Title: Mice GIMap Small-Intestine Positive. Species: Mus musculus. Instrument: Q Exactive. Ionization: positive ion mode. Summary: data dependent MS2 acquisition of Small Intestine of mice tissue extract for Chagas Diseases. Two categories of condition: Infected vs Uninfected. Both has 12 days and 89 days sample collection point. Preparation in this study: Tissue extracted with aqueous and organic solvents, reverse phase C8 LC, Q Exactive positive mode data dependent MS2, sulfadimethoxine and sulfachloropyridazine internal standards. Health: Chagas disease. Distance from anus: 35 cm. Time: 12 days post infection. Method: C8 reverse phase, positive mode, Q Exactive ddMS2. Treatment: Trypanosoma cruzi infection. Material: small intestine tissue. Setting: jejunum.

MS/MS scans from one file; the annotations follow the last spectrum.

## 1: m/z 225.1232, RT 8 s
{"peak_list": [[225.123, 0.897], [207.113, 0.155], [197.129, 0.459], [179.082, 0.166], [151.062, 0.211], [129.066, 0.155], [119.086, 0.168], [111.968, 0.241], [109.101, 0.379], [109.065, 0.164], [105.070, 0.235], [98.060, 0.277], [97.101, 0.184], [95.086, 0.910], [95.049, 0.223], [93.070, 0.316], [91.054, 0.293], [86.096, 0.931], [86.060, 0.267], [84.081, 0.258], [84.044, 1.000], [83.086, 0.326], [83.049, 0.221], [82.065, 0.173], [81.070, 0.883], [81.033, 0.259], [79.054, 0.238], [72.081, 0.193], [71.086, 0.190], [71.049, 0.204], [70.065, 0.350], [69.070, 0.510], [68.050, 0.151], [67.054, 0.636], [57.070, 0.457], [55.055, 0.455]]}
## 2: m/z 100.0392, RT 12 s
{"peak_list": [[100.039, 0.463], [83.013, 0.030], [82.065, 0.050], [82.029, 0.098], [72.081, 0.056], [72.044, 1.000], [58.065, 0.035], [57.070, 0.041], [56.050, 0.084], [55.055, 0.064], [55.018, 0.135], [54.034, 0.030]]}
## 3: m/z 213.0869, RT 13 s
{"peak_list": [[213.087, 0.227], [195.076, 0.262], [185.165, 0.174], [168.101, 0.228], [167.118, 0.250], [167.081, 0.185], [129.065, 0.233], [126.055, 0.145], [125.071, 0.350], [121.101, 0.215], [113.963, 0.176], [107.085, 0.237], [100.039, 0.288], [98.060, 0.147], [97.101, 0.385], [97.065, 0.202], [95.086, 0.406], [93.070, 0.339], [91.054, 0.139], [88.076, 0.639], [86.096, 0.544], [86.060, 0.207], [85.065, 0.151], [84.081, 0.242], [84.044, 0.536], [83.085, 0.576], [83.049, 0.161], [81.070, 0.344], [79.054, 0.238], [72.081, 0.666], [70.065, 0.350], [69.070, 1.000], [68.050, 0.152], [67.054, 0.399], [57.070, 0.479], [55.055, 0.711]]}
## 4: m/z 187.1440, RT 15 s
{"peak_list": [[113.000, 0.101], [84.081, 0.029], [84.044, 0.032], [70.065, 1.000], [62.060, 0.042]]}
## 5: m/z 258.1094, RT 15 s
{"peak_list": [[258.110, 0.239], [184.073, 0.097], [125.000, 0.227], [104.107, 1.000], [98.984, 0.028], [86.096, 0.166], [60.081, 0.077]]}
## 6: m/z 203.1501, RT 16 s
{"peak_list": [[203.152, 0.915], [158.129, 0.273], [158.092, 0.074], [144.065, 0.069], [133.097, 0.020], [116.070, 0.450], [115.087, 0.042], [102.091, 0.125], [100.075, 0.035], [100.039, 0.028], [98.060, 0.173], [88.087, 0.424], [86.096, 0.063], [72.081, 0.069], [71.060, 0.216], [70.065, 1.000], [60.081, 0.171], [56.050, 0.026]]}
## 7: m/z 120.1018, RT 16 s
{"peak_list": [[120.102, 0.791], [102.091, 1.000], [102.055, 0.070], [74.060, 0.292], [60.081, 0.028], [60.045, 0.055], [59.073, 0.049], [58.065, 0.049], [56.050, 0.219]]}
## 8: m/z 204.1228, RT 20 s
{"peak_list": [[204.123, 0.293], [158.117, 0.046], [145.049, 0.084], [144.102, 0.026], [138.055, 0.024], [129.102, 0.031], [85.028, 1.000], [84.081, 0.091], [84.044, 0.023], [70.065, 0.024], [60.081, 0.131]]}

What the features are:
1 (225.1232): Ion formula C11H17N2O3+; adduct and structure open.
Peak assignments: m/z 55.055 C4H7+; m/z 57.070 C4H9+; m/z 67.054 C5H7+; m/z 68.050 C4H6N+; m/z 69.070 C5H9+; m/z 70.065 C4H8N+; m/z 71.049 C4H7O+; m/z 71.086 C5H11+; m/z 72.081 C4H10N+; m/z 79.054 C6H7+; m/z 81.033 C5H5O+; m/z 81.070 C6H9+; m/z 82.065 C5H8N+; m/z 83.049 C5H7O+; m/z 83.086 C6H11+; m/z 84.044 C4H6NO+; m/z 84.081 C5H10N+; m/z 86.060 C4H8NO+; m/z 86.096 C5H12N+; m/z 91.054 C7H7+; m/z 93.070 C7H9+; m/z 95.049 C6H7O+; m/z 95.086 C7H11+; m/z 97.101 C7H13+; m/z 98.060 C5H8NO+; m/z 105.070 C8H9+; m/z 109.065 C7H9O+; m/z 109.101 C8H13+; m/z 119.086 C9H11+; m/z 129.066 C5H9N2O2+; m/z 179.082 C9H11N2O2+; m/z 197.129 C10H17N2O2+; m/z 207.113 C11H15N2O2+; m/z 225.123 C11H17N2O3+ (precursor)
2 (100.0392): Ion formula C4H6NO2+; adduct and structure open.
Peak assignments: m/z 55.018 C3H3O+; m/z 56.050 C3H6N+; m/z 72.044 C3H6NO+; m/z 82.029 C4H4NO+; m/z 100.039 C4H6NO2+ (precursor)
3 (213.0869): Best ion formula, uncertain: C9H13N2O4+.
Peak assignments: m/z 55.055 C4H7+; m/z 57.070 C4H9+; m/z 67.054 C5H7+; m/z 68.050 C4H6N+; m/z 69.070 C5H9+; m/z 70.065 C4H8N+; m/z 72.081 C4H10N+; m/z 79.054 C6H7+; m/z 81.070 C6H9+; m/z 83.049 C5H7O+; m/z 83.085 C6H11+; m/z 84.044 C4H6NO+; m/z 84.081 C5H10N+; m/z 85.065 C5H9O+; m/z 86.060 C4H8NO+; m/z 88.076 C4H10NO+; m/z 91.054 C7H7+; m/z 93.070 C7H9+; m/z 95.086 C7H11+; m/z 97.065 C6H9O+; m/z 97.101 C7H13+; m/z 98.060 C5H8NO+; m/z 100.039 C4H6NO2+; m/z 107.085 C8H11+; m/z 125.071 C6H9N2O+; m/z 126.055 C6H8NO2+; m/z 129.065 C5H9N2O2+; m/z 167.081 C8H11N2O2+; m/z 195.076 C9H11N2O3+; m/z 213.087 C9H13N2O4+ (precursor)
4 (187.1440): Ion formula C9H19N2O2+; adduct and structure open.
Peak assignments: m/z 62.060 C2H8NO+; m/z 70.065 C4H8N+
5 (258.1094): Not annotated.
6 (203.1501): Putatively N,N-dimethylarginine (C8H18N4O2, [M+H]+): CN(C)C(=N)NCCCC(N)C(=O)O Ambiguous: Symmetric dimethylarginine (CN=C(NC)NCCCC(N)C(=O)O) fits too. Class: Organic acids and derivatives > Carboxylic acids and derivatives.
Peak assignments: m/z 70.065 C4H8N+; m/z 71.060 C3H7N2+; m/z 72.081 C4H10N+; m/z 88.087 C3H10N3+; m/z 115.087 C5H11N2O+; m/z 116.070 C5H10NO2+; m/z 158.092 C6H12N3O2+; m/z 158.129 C7H16N3O+; m/z 203.152 C8H19N4O2+ (precursor)
7 (120.1018): Ion formula C5H14NO2+; adduct and structure open.
Peak assignments: m/z 56.050 C3H6N+; m/z 58.065 C3H8N+; m/z 60.045 C2H6NO+; m/z 74.060 C3H8NO+; m/z 102.091 C5H12NO+; m/z 120.102 C5H14NO2+ (precursor)
8 (204.1228): Ion formula C9H18NO4+; adduct and structure open.
Ranked candidates for C9H18NO4 [M+H]+: Acetylcarnitine, CC(=O)OC(CC(=O)O)C[N+](C)(C)C: 0.30; none of these: 0.70
Peak assignments: m/z 60.081 C3H10N+; m/z 84.081 C5H10N+; m/z 85.028 C4H5O2+; m/z 145.049 C6H9O4+; m/z 158.117 C8H16NO2+; m/z 204.123 C9H18NO4+ (precursor)
